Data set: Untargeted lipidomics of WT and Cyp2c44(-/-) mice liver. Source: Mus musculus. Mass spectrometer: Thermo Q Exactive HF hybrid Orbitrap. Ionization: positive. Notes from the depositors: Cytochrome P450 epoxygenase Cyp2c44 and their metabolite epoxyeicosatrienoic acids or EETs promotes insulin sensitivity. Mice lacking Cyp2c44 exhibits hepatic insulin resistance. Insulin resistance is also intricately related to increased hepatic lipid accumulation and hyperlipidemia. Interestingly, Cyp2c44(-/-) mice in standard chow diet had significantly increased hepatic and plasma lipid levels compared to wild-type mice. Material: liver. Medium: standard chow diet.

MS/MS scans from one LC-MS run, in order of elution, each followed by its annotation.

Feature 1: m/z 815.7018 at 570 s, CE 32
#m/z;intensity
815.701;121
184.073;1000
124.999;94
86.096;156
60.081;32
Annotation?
[M+H]+ of SM 42:1;O2, C47H95N2O6P (rule-based lipid annotation). Sum composition; the individual chains are not resolved.
Assigned peaks: 815.701 C47H96N2O6P+ precursor; 184.073 C5H15NO4P+; 124.999 C2H6O4P+; 86.096 C5H12N+

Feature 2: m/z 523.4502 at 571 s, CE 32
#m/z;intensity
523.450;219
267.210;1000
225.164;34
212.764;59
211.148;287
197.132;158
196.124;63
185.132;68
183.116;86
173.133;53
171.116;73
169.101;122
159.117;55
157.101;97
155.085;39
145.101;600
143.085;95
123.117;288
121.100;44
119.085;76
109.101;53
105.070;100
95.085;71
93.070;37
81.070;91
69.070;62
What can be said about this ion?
Ion formula C36H59O2+; adduct and structure open.
Assigned peaks: 523.450 C36H59O2+ precursor; 267.210 C20H27+; 211.148 C16H19+; 197.132 C15H17+; 185.132 C14H17+; 183.116 C14H15+; 173.133 C13H17+; 171.116 C13H15+; 169.101 C13H13+; 159.117 C12H15+; 157.101 C12H13+; 145.101 C11H13+; 143.085 C11H11+; 119.085 C9H11+; 109.101 C8H13+; 105.070 C8H9+; 95.085 C7H11+; 81.070 C6H9+; 69.070 C5H9+
Structure candidates, most likely first: CCCCCCCCCCCCCCCC(=O)OCC=C(C)C=CC=C(C)C#CC1=C(C)CCCC1(C)C as [M+H]+ (in silico): 0.07; CCCCCCCCCCCCCCCC(=O)OCC=C(C)C(O)C#CC(C)=CCC1=C(C)CCCC1(C)C as [M+H-H2O]+: 0.03; something else: 0.90

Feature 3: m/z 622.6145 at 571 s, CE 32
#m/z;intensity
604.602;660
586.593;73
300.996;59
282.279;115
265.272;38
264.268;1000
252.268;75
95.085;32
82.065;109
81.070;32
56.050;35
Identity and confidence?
ceramide; Cer 18:1;O2/22:0; C40H79NO3; [M+H]+. Double-bond positions are not determined.
Assigned peaks: 604.602 C40H78NO2+ loss of H2O; 586.593 C40H76NO+ loss of 2 H2O; 282.279 C18H36NO+; 264.268 C18H34N+; 252.268 C17H34N+; 82.065 C5H8N+

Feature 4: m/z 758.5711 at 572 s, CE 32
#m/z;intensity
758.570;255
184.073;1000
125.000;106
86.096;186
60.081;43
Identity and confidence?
[M+H]+ of PC 34:2, C42H80NO8P (rule-based lipid annotation).
Assigned peaks: 758.570 C42H81NO8P+ precursor; 184.073 C5H15NO4P+; 125.000 C2H6O4P+; 86.096 C5H12N+; 60.081 C3H10N+

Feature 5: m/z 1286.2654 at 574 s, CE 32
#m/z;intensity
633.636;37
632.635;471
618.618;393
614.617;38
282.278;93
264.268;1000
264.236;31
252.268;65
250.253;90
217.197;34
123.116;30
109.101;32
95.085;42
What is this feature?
Unassigned.
